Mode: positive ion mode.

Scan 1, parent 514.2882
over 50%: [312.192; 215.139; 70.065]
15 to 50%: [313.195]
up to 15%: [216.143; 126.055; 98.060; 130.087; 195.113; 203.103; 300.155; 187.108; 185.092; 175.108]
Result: Likely formula C23H39N5O8 ([M+H]+, ion C23H40N5O8+). It comes off at 1.9 min.
Assigned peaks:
  70.065 C4H8N+
  98.060 C5H8NO+
  126.055 C6H8NO2+
  130.087 C6H12NO2+
  195.113 C10H15N2O2+
  203.103 C8H15N2O4+
  215.139 C10H19N2O3+
  300.155 C13H22N3O5+
  312.192 C15H26N3O4+
Candidates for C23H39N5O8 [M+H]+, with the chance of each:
  CC(C)C(NC(=O)C1CCCN1C(=O)C1CCCN1C(=O)C(NC(=O)C(N)C(C)O)C(C)O)C(=O)O (in silico) 22%
  none of these 78%

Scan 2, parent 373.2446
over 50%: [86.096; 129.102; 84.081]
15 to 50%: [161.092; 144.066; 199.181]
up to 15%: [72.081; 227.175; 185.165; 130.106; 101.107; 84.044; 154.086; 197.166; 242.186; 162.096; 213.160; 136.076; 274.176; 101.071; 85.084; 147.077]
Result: Likely formula C17H32N4O5 ([M+H]+, ion C17H33N4O5+). It comes off at 2.0 min.
Assigned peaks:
  72.081 C4H10N+
  84.044 C4H6NO+
  84.081 C5H10N+
  86.096 C5H12N+
  101.107 C5H13N2+
  129.102 C6H13N2O+
  144.066 C6H10NO3+
  154.086 C8H12NO2+
  161.092 C6H13N2O3+
  185.165 C10H21N2O+ (C7H12N2O4 lost)
  197.166 C11H21N2O+ (C6H12N2O4 lost)
  199.181 C11H23N2O+ (C6H10N2O4 lost)
  227.175 C12H23N2O2+ (C5H10N2O3 lost)
  242.186 C12H24N3O2+ (C5H9NO3 lost)

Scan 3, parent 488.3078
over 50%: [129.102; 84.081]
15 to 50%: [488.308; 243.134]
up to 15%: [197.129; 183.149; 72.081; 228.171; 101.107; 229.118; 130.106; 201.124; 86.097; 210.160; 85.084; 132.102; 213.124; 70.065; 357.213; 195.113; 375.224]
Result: Likely formula C22H41N5O7 ([M+H]+, ion C22H42N5O7+). It comes off at 2.0 min.
Assigned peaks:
  70.065 C4H8N+
  72.081 C4H10N+
  84.081 C5H10N+
  86.097 C5H12N+
  101.107 C5H13N2+
  129.102 C6H13N2O+
  132.102 C6H14NO2+
  183.149 C10H19N2O+
  197.129 C10H17N2O2+
  201.124 C9H17N2O3+
  210.160 C11H20N3O+
  213.124 C10H17N2O3+
  228.171 C11H22N3O2+
  229.118 C10H17N2O4+
  243.134 C11H19N2O4+
  488.308 C22H42N5O7+ precursor

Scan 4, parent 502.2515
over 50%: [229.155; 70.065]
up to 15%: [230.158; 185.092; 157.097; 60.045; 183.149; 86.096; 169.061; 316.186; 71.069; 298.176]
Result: Likely formula C21H35N5O9 ([M+H]+, ion C21H36N5O9+). It comes off at 2.0 min.
Assigned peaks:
  60.045 C2H6NO+
  70.065 C4H8N+
  86.096 C5H12N+
  157.097 C7H13N2O2+
  169.061 C7H9N2O3+
  183.149 C10H19N2O+
  185.092 C8H13N2O3+
  229.155 C11H21N2O3+

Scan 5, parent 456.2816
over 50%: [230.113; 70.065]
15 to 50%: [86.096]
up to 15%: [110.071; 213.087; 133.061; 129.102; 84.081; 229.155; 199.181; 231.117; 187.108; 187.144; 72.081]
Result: The ion is C21H38N5O6+. Class: Polypeptides. It comes off at 2.0 min.
Assigned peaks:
  70.065 C4H8N+
  84.081 C5H10N+
  86.096 C5H12N+
  110.071 C5H8N3+
  129.102 C6H13N2O+
  133.061 C4H9N2O3+
  187.108 C8H15N2O3+
  187.144 C9H19N2O2+
  199.181 C11H23N2O+
  213.087 C9H13N2O4+
  229.155 C11H21N2O3+
  230.113 C9H16N3O4+

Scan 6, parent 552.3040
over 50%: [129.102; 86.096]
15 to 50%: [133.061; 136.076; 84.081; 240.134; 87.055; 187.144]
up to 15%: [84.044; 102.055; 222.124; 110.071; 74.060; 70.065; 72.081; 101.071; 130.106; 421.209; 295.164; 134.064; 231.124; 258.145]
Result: Likely formula C26H41N5O8 ([M+H]+, ion C26H42N5O8+). Class: Polypeptides. It comes off at 2.1 min.
Assigned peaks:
  70.065 C4H8N+
  72.081 C4H10N+
  74.060 C3H8NO+
  84.044 C4H6NO+
  84.081 C5H10N+
  86.096 C5H12N+
  87.055 C3H7N2O+
  101.071 C4H9N2O+
  102.055 C4H8NO2+
  110.071 C5H8N3+
  129.102 C6H13N2O+
  133.061 C4H9N2O3+
  136.076 C8H10NO+
  187.144 C9H19N2O2+
  222.124 C11H16N3O2+
  231.124 C12H15N4O+
  240.134 C11H18N3O3+
  258.145 C11H20N3O4+
  421.209 C20H29N4O6+ (C6H13NO2 lost)
Candidates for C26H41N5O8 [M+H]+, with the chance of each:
  CCC(C)C(NC(=O)C(Cc1ccc(O)cc1)NC(=O)C(CCCCN)NC(=O)C(N)CCC(=O)O)C(=O)O (in silico) 6%
  CC(C)CC(NC(=O)C(Cc1ccc(O)cc1)NC(=O)C(CCCCN)NC(=O)C(N)CCC(=O)O)C(=O)O (in silico) 5%
  none of these 89%

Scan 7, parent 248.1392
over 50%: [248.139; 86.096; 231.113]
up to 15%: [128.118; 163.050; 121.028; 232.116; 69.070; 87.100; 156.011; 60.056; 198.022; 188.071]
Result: Likely formula C13H17N3O2 ([M+H]+, ion C13H18N3O2+). It comes off at 2.1 min.
Assigned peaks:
  69.070 C5H9+ (C8H9N3O2 lost)
  86.096 C5H12N+ (C8H6N2O2 lost)
  121.028 C7H5O2+ (C6H13N3 lost)
  128.118 C6H14N3+ (C7H4O2 lost)
  163.050 C8H7N2O2+ (C5H11N lost)
  231.113 C13H15N2O2+ (NH3 lost)
  248.139 C13H18N3O2+ precursor

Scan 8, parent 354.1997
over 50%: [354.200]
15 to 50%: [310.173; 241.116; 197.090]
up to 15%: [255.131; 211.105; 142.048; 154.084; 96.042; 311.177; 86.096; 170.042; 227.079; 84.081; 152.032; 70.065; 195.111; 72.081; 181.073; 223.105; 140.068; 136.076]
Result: Likely formula C15H29N3O5 ([M+Na]+, ion C15H29N3NaO5+). It comes off at 2.1 min.
Assigned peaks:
  70.065 C4H8N+
  72.081 C4H10N+
  84.081 C5H10N+
  86.096 C5H12N+
  96.042 C3H7NNaO+
  136.076 C8H10NO+
  140.068 C5H11NNaO2+
  142.048 C4H9NNaO3+
  152.032 C5H7NNaO3+
  154.084 C6H13NNaO2+
  170.042 C5H9NNaO4+ (C10H20N2O lost)
  195.111 C8H16N2NaO2+ (C7H13NO3 lost)
  197.090 C7H14N2NaO3+ (C8H15NO2 lost)
  211.105 C8H16N2NaO3+ (C7H13NO2 lost)
  223.105 C9H16N2NaO3+ (C6H13NO2 lost)
  241.116 C9H18N2NaO4+ (C6H11NO lost)
  255.131 C10H20N2NaO4+ (C5H9NO lost)
  310.173 C13H25N3NaO4+ (C2H4O lost)
  354.200 C15H29N3NaO5+ precursor

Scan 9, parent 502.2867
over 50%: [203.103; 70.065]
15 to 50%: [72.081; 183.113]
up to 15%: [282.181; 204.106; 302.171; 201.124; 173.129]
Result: Likely formula C22H39N5O8 ([M+H]+, ion C22H40N5O8+). Class: Polypeptides. It comes off at 2.1 min.
Assigned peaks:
  70.065 C4H8N+
  72.081 C4H10N+
  183.113 C9H15N2O2+
  203.103 C8H15N2O4+
  282.181 C14H24N3O3+
  302.171 C13H24N3O5+

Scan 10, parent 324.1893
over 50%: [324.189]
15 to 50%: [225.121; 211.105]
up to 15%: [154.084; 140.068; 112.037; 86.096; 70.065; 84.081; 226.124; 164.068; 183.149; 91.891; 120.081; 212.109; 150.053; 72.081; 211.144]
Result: Likely formula C14H27N3O4 ([M+Na]+, ion C14H27N3NaO4+). It comes off at 2.2 min.
Assigned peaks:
  70.065 C4H8N+
  72.081 C4H10N+
  84.081 C5H10N+
  86.096 C5H12N+
  112.037 C3H7NNaO2+
  120.081 C8H10N+
  140.068 C5H11NNaO2+ (C9H16N2O2 lost)
  150.053 C6H9NNaO2+ (C8H18N2O2 lost)
  154.084 C6H13NNaO2+ (C8H14N2O2 lost)
  164.068 C7H11NNaO2+ (C7H16N2O2 lost)
  183.149 C10H19N2O+ (C4H8NNaO3 lost)
  211.105 C8H16N2NaO3+ (C6H11NO lost)
  225.121 C9H18N2NaO3+ (C5H9NO lost)
  324.189 C14H27N3NaO4+ precursor
Candidates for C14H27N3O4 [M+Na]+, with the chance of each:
  Leu-Ala-Val, CC(C)CC(N)C(=O)NC(C)C(=O)NC(C(=O)O)C(C)C 8%
  Ile-Ala-Val, CCC(C)C(N)C(=O)NC(C)C(=O)NC(C(=O)O)C(C)C 7%
  Ala-Leu-Val, CC(C)CC(NC(=O)C(C)N)C(=O)NC(C(=O)O)C(C)C 6%
  Ala-Ile-Val, CCC(C)C(NC(=O)C(C)N)C(=O)NC(C(=O)O)C(C)C 5%
  none of these 74%

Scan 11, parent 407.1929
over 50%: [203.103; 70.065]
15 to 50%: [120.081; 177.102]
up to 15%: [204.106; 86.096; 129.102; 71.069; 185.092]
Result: Likely formula C19H26N4O6 ([M+H]+, ion C19H27N4O6+). Class: Polypeptides. It comes off at 2.2 min.
Assigned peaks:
  70.065 C4H8N+
  86.096 C5H12N+
  120.081 C8H10N+
  177.102 C10H13N2O+
  203.103 C8H15N2O4+
Candidates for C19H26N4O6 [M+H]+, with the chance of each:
  NCC(=O)NC(Cc1ccccc1)C(=O)N1CCCC1C(=O)NC(CO)C(=O)O (in silico) 22%
  none of these 78%

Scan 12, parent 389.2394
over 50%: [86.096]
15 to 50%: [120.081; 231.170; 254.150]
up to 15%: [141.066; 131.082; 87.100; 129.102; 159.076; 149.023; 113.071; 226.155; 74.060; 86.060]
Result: Likely formula C17H32N4O6 ([M+H]+, ion C17H33N4O6+). It comes off at 2.2 min.
Assigned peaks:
  86.096 C5H12N+
  120.081 C8H10N+
  129.102 C6H13N2O+
  131.082 C5H11N2O2+
  141.066 C6H9N2O2+
  149.023 C8H5O3+
  159.076 C6H11N2O3+
  231.170 C11H23N2O3+ (C6H10N2O3 lost)
  254.150 C12H20N3O3+ (C5H13NO3 lost)

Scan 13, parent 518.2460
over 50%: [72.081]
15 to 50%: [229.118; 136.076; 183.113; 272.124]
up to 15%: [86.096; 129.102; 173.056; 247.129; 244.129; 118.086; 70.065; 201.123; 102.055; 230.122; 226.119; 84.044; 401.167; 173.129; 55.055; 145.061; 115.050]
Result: Likely formula C21H35N5O10 ([M+H]+, ion C21H36N5O10+). It comes off at 2.2 min.
Assigned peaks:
  70.065 C4H8N+
  72.081 C4H10N+
  86.096 C5H12N+
  102.055 C4H8NO2+
  118.086 C5H12NO2+
  129.102 C6H13N2O+
  136.076 C8H10NO+
  173.056 C6H9N2O4+
  183.113 C9H15N2O2+
  201.123 C9H17N2O3+
  229.118 C10H17N2O4+
  244.129 C10H18N3O4+
  247.129 C10H19N2O5+
  272.124 C11H18N3O5+
Candidates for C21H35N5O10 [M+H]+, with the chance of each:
  CC(C)C(NC(=O)C(CCC(=O)O)NC(=O)C(NC(=O)CNC(=O)C(N)CC(=O)O)C(C)C)C(=O)O (in silico) 15%
  none of these 85%

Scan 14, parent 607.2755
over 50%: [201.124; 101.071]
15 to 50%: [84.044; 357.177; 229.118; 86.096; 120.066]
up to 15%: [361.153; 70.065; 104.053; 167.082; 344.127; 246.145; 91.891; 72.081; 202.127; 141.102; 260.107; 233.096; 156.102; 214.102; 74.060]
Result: Likely formula C24H42N6O10S ([M+H]+, ion C24H43N6O10S+). It comes off at 2.2 min.
Assigned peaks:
  70.065 C4H8N+
  72.081 C4H10N+
  74.060 C3H8NO+
  84.044 C4H6NO+
  86.096 C5H12N+
  101.071 C4H9N2O+
  104.053 C4H10NS+
  120.066 C4H10NO3+
  141.102 C7H13N2O+
  156.102 C8H14NO2+
  167.082 C8H11N2O2+
  201.124 C9H17N2O3+
  214.102 C9H16N3OS+
  229.118 C10H17N2O4+
  246.145 C10H20N3O4+
  344.127 C14H22N3O5S+
  357.177 C15H25N4O6+
  361.153 C13H29O9S+

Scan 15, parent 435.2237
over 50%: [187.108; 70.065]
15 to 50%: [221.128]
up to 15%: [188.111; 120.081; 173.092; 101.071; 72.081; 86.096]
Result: Likely formula C21H30N4O6 ([M+H]+, ion C21H31N4O6+). Class: Polypeptides. It comes off at 2.2 min.
Assigned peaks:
  70.065 C4H8N+
  101.071 C4H9N2O+
  120.081 C8H10N+
  173.092 C7H13N2O3+
  187.108 C8H15N2O3+
  221.128 C12H17N2O2+
Candidates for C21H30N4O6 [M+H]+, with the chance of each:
  CC(NC(=O)C1CCCN1C(=O)C(Cc1ccccc1)NC(=O)C(N)C(C)O)C(=O)O (in silico) 11%
  CC(NC(=O)C1CCCN1C(=O)C(NC(=O)C(N)Cc1ccccc1)C(C)O)C(=O)O (in silico) 5%
  none of these 84%

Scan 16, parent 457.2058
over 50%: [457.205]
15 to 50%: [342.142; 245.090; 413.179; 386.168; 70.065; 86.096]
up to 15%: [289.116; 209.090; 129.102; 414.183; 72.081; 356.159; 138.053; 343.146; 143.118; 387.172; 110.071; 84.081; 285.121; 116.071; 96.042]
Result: Likely formula C21H30N4O6 ([M+Na]+, ion C21H30N4NaO6+). Class: Polypeptides. It comes off at 2.3 min.
Assigned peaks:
  70.065 C4H8N+
  72.081 C4H10N+
  84.081 C5H10N+
  86.096 C5H12N+
  96.042 C3H7NNaO+
  110.071 C5H8N3+
  116.071 C5H10NO2+
  129.102 C6H13N2O+
  138.053 C5H9NNaO2+
  143.118 C7H15N2O+
  209.090 C8H14N2NaO3+
  245.090 C11H14N2NaO3+
  285.121 C14H18N2NaO3+ (C7H12N2O3 lost)
  289.116 C13H18N2NaO4+ (C8H12N2O2 lost)
  342.142 C16H21N3NaO4+ (C5H9NO2 lost)
  356.159 C17H23N3NaO4+ (C4H7NO2 lost)
  386.168 C18H25N3NaO5+ (C3H5NO lost)
  413.179 C19H26N4NaO5+ (C2H4O lost)
  457.205 C21H30N4NaO6+ precursor
Candidates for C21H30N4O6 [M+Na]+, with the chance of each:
  CC(NC(=O)C1CCCN1C(=O)C(Cc1ccccc1)NC(=O)C(N)C(C)O)C(=O)O (in silico) 15%
  none of these 85%

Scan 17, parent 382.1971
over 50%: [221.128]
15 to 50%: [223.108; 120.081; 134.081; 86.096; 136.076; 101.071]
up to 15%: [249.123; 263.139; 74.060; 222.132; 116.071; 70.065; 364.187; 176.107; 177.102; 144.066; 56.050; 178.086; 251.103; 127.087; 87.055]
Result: Likely formula C18H27N3O6 ([M+H]+, ion C18H28N3O6+). It comes off at 2.3 min.
Assigned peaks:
  56.050 C3H6N+
  70.065 C4H8N+
  74.060 C3H8NO+
  86.096 C5H12N+
  87.055 C3H7N2O+
  101.071 C4H9N2O+
  116.071 C5H10NO2+
  120.081 C8H10N+
  127.087 C6H11N2O+
  134.081 C5H12NO3+
  136.076 C8H10NO+
  144.066 C6H10NO3+
  176.107 C11H14NO+
  177.102 C10H13N2O+
  178.086 C10H12NO2+
  221.128 C12H17N2O2+ (C6H11NO4 lost)
  223.108 C11H15N2O3+ (C7H13NO3 lost)
  249.123 C13H17N2O3+ (C5H11NO3 lost)
  251.103 C12H15N2O4+ (C6H13NO2 lost)
  263.139 C14H19N2O3+ (C4H9NO3 lost)
  364.187 C18H26N3O5+ (H2O lost)

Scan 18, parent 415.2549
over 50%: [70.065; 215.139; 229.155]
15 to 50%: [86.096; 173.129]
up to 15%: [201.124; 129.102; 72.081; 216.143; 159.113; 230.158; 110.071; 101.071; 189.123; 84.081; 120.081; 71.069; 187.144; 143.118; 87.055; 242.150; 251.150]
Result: Likely formula C19H34N4O6 ([M+H]+, ion C19H35N4O6+). It comes off at 2.4 min.
Assigned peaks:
  70.065 C4H8N+
  72.081 C4H10N+
  84.081 C5H10N+
  86.096 C5H12N+
  101.071 C4H9N2O+
  110.071 C5H8N3+
  120.081 C8H10N+
  129.102 C6H13N2O+
  159.113 C7H15N2O2+
  173.129 C8H17N2O2+
  189.123 C8H17N2O3+
  201.124 C9H17N2O3+
  215.139 C10H19N2O3+
  229.155 C11H21N2O3+ (C8H14N2O3 lost)
Candidates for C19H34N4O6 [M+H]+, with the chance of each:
  CCC(C)C(NC(=O)C1CCCN1C(=O)C(NC(=O)C(N)CO)C(C)C)C(=O)O 11%
  none of these 89%

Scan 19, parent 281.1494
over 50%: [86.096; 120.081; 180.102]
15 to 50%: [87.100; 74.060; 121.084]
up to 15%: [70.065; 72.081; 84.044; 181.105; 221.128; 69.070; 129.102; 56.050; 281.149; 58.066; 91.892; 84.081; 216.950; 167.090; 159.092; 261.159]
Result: Likely formula C14H20N2O4 ([M+H]+, ion C14H21N2O4+). Class: Carboxylic acids and derivatives. It comes off at 2.5 min.
Assigned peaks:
  56.050 C3H6N+
  58.066 C3H8N+
  69.070 C5H9+
  70.065 C4H8N+
  72.081 C4H10N+
  74.060 C3H8NO+
  84.044 C4H6NO+ (C10H15NO3 lost)
  84.081 C5H10N+ (C9H11NO4 lost)
  86.096 C5H12N+ (C9H9NO4 lost)
  120.081 C8H10N+ (C6H11NO4 lost)
  129.102 C6H13N2O+ (C8H8O3 lost)
  180.102 C10H14NO2+ (C4H7NO2 lost)
  221.128 C12H17N2O2+ (C2H4O2 lost)
  281.149 C14H21N2O4+ precursor
Candidates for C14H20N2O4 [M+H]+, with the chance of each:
  COC(=O)C(Cc1ccccc1)NC(=O)C(N)C(C)O (in silico) 21%
  none of these 79%

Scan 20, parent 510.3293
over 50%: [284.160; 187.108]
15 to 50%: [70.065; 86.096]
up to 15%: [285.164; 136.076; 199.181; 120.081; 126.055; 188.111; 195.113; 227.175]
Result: Likely formula C25H43N5O6 ([M+H]+, ion C25H44N5O6+). Class: Polypeptides. It comes off at 2.5 min.
Assigned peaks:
  70.065 C4H8N+
  86.096 C5H12N+
  120.081 C8H10N+
  126.055 C6H8NO2+
  136.076 C8H10NO+
  187.108 C8H15N2O3+
  199.181 C11H23N2O+
  284.160 C13H22N3O4+
Candidates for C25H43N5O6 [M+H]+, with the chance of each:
  CCC(C)C(N)C(=O)NC(C(=O)N1CCCC1C(=O)N1CCCC1C(=O)NC(C)C(=O)O)C(C)CC (in silico) 4%
  CC(C)CC(N)C(=O)NC(CC(C)C)C(=O)N1CCCC1C(=O)N1CCCC1C(=O)NC(C)C(=O)O (in silico) 4%
  CCC(C)C(NC(=O)C(N)CC(C)C)C(=O)N1CCCC1C(=O)N1CCCC1C(=O)NC(C)C(=O)O (in silico) 4%
  none of these 88%

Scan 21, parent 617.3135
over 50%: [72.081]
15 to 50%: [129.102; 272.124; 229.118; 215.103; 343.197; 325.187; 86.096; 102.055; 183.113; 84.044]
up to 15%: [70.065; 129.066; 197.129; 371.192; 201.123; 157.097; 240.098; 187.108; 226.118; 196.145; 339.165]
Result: Likely formula C26H44N6O11 ([M+H]+, ion C26H45N6O11+). Class: Polypeptides. It comes off at 2.5 min.
Assigned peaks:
  70.065 C4H8N+
  72.081 C4H10N+
  84.044 C4H6NO+
  86.096 C5H12N+
  102.055 C4H8NO2+
  129.066 C5H9N2O2+
  129.102 C6H13N2O+
  157.097 C7H13N2O2+
  183.113 C9H15N2O2+
  187.108 C8H15N2O3+
  196.145 C10H18N3O+
  197.129 C10H17N2O2+
  201.123 C9H17N2O3+
  215.103 C9H15N2O4+
  226.118 C10H16N3O3+
  229.118 C10H17N2O4+
  240.098 C10H14N3O4+
  272.124 C11H18N3O5+
  325.187 C15H25N4O4+

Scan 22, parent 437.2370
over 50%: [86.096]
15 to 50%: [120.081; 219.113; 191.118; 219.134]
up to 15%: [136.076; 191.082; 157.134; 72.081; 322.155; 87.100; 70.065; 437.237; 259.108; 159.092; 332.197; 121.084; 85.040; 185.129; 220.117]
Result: Likely formula C19H34N4O6 ([M+Na]+, ion C19H34N4NaO6+). Class: Polypeptides. Another ion of the same compound would help confirm this. It comes off at 2.5 min.
Assigned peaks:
  70.065 C4H8N+
  72.081 C4H10N+
  86.096 C5H12N+
  120.081 C8H10N+
  136.076 C8H10NO+
  157.134 C8H17N2O+
  159.092 C10H11N2+
  191.082 C10H11N2O2+
  191.118 C11H15N2O+
  219.113 C12H15N2O2+
  219.134 C9H19N2O4+
  437.237 C19H34N4NaO6+ precursor

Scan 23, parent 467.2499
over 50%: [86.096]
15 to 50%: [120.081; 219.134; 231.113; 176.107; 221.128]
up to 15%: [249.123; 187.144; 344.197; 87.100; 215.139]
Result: Likely formula C22H34N4O7 ([M+H]+, ion C22H35N4O7+). Class: Polypeptides. It comes off at 2.5 min.
Assigned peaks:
  86.096 C5H12N+
  120.081 C8H10N+
  176.107 C11H14NO+
  187.144 C9H19N2O2+
  219.134 C9H19N2O4+
  221.128 C12H17N2O2+
  231.113 C13H15N2O2+
  249.123 C13H17N2O3+
  344.197 C19H26N3O3+ (C3H9NO4 lost)
Candidates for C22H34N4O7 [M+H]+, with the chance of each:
  CCC(C)C(NC(=O)C(NC(=O)C(N)Cc1ccccc1)C(C)O)C(=O)NC(CO)C(=O)O (in silico) 15%
  none of these 85%

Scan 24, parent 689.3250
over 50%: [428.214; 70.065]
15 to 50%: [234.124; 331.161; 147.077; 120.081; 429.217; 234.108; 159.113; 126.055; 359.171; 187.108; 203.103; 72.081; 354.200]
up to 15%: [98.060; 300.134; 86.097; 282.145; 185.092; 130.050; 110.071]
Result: Likely formula C31H44N8O10 ([M+H]+, ion C31H45N8O10+). It comes off at 2.5 min.
Assigned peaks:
  70.065 C4H8N+
  72.081 C4H10N+
  86.097 C5H12N+
  98.060 C5H8NO+
  110.071 C5H8N3+
  120.081 C8H10N+
  126.055 C6H8NO2+
  130.050 C5H8NO3+
  147.077 C5H11N2O3+
  159.113 C7H15N2O2+
  185.092 C8H13N2O3+
  187.108 C8H15N2O3+
  203.103 C8H15N2O4+
  234.108 C8H16N3O5+
  234.124 C12H16N3O2+
  282.145 C13H20N3O4+
  300.134 C16H18N3O3+
  359.171 C18H23N4O4+
  428.214 C18H30N5O7+

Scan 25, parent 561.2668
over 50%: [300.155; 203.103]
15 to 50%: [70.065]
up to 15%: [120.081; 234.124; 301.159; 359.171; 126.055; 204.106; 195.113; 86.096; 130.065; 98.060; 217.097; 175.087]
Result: Likely formula C26H36N6O8 ([M+H]+, ion C26H37N6O8+). Class: Polypeptides. It comes off at 2.6 min.
Assigned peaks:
  70.065 C4H8N+
  86.096 C5H12N+
  98.060 C5H8NO+
  120.081 C8H10N+
  126.055 C6H8NO2+
  130.065 C9H8N+
  195.113 C10H15N2O2+
  203.103 C8H15N2O4+
  234.124 C12H16N3O2+
  300.155 C13H22N3O5+
Candidates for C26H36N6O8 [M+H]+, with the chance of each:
  NC(=O)CC(N)C(=O)NC(Cc1ccccc1)C(=O)N1CCCC1C(=O)N1CCCC1C(=O)NC(CO)C(=O)O (in silico) 22%
  none of these 78%

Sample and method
Sample origin: Homo sapiens
Acquired on: Q Exactive
Preparation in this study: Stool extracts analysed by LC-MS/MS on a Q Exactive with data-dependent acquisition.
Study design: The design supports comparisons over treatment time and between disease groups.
Material: feces
Clinical group: Crohn's disease
Time: week 0
Data set: Untargeted Metabolomics Samples UCSD
MassIVE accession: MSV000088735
